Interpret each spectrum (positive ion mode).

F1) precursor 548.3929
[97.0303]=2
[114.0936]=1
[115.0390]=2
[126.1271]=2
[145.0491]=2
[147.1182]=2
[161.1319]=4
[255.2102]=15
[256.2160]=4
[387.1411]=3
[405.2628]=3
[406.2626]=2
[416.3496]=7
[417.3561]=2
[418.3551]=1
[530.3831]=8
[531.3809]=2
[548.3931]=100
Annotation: Best ion formula, uncertain: C32H54NO6+. Likely class: Steroids and steroid derivatives. (p = 0.87). tR 216 s.
Peak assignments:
- 115.0390: C5H7O3+
- 126.1271: C8H16N+
- 145.0491: C6H9O4+
- 147.1182: C11H15+
- 161.1319: C12H17+
- 255.2102: C19H27+
- 405.2628: C24H37O5+
- 406.2626: C23H36NO5+
- 530.3831: C32H52NO5+
- 548.3931: C32H54NO6+ (precursor)

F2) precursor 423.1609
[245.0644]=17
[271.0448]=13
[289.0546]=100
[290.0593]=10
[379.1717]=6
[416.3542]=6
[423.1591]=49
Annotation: Likely formula C19H28O9 ([M+Na]+, ion C19H28NaO9+). Likely class: Prenol lipids. (p = 0.95). tR 220 s.
Peak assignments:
- 379.1717: C18H28NaO7+
- 423.1591: C19H28NaO9+ (precursor)

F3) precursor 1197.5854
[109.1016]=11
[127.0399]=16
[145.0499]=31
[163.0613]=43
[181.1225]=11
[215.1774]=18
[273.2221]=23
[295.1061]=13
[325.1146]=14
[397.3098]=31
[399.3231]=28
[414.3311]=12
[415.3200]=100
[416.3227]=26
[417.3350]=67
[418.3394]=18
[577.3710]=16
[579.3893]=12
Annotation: Ion formula C56H93O27+; adduct and structure open. Likely class: Steroids and steroid derivatives. (p = 0.92). tR 202 s.
Peak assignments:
- 109.1016: C8H13+
- 127.0399: C6H7O3+
- 145.0499: C6H9O4+
- 163.0613: C6H11O5+
- 181.1225: C11H17O2+
- 273.2221: C19H29O+
- 325.1146: C12H21O10+
- 397.3098: C27H41O2+
- 415.3200: C27H43O3+
- 417.3350: C27H45O3+

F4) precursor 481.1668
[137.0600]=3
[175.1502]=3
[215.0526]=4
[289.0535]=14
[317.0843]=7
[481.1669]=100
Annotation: Likely formula C21H30O11 ([M+Na]+, ion C21H30NaO11+). (p = 0.96). tR 183 s.
Peak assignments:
- 137.0600: C8H9O2+
- 175.1502: C13H19+
- 215.0526: C7H12NaO6+
- 289.0535: C9H14NaO9+
- 317.0843: C11H18NaO9+
- 481.1669: C21H30NaO11+ (precursor)
Chance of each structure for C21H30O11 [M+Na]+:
- 2-Methoxy-4-allylphenyl 6-O-apio-furanosyl-glucopyranoside, C=CCc1ccc(OC2OC(COC3OCC(O)(CO)C3O)C(O)C(O)C2O)c(OC)c1, p=0.09
- Gein, C=CCc1ccc(OC2OC(COC3OCC(O)C(O)C3O)C(O)C(O)C2O)c(OC)c1, p=0.06
- Eugenol O-[a-Arabinofuranosyl-(1->6)-b-glucopyranoside], C=CCc1ccc(OC2OC(COC3OC(CO)C(O)C3O)C(O)C(O)C2O)c(OC)c1, p=0.06
- not listed, p=0.79

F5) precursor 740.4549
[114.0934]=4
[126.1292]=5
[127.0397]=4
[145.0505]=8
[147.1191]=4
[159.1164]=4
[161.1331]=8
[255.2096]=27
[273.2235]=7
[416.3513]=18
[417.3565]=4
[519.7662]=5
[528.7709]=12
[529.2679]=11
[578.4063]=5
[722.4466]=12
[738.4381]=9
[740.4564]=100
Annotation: Likely formula C39H65NO12 ([M+H]+, ion C39H66NO12+). Likely class: Steroids and steroid derivatives. (p = 0.96). tR 214 s.
Peak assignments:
- 126.1292: C8H16N+
- 127.0397: C6H7O3+
- 145.0505: C6H9O4+
- 159.1164: C12H15+
- 161.1331: C12H17+
- 255.2096: C19H27+
- 273.2235: C19H29O+
- 529.2679: C26H41O11+
- 578.4063: C33H56NO7+
- 722.4466: C39H64NO11+
- 740.4564: C39H66NO12+ (precursor)
Chance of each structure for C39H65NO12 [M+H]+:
- gamma-Tomatine, CC1CCC2(NC1)OC1CC3C4CCC5CC(OC6OC(CO)C(OC7OC(CO)C(O)C(O)C7O)C(O)C6O)CCC5(C)C4CCC3(C)C1C2C, p=0.16
- CC1CCC2(NC1)OC1CC3C4CCC5CC(OC6OC(CO)C(O)C(O)C6OC6OC(CO)C(O)C(O)C6O)CCC5(C)C4CCC3(C)C1C2C (in silico), p=0.05
- CC1CCC2(NC1)OC1CC3C4CCC5CC(OC6OC(CO)C(O)C(OC7OC(CO)C(O)C(O)C7O)C6O)CCC5(C)C4CCC3(C)C1C2C (in silico), p=0.04
- not listed, p=0.75

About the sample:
Organism or sample type: Solanum lycopersicum
Mass spectrometer: maXis
Study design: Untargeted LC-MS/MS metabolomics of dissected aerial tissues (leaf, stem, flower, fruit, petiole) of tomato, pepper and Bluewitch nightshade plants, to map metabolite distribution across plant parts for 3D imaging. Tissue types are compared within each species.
Method: maXis QTOF, C18, positive mode
Material: petiole
Dataset: 3D Nightshade MaXis
Tags: Plant, Metabolomics, Untargeted Metabolomics, Nightshade
Repository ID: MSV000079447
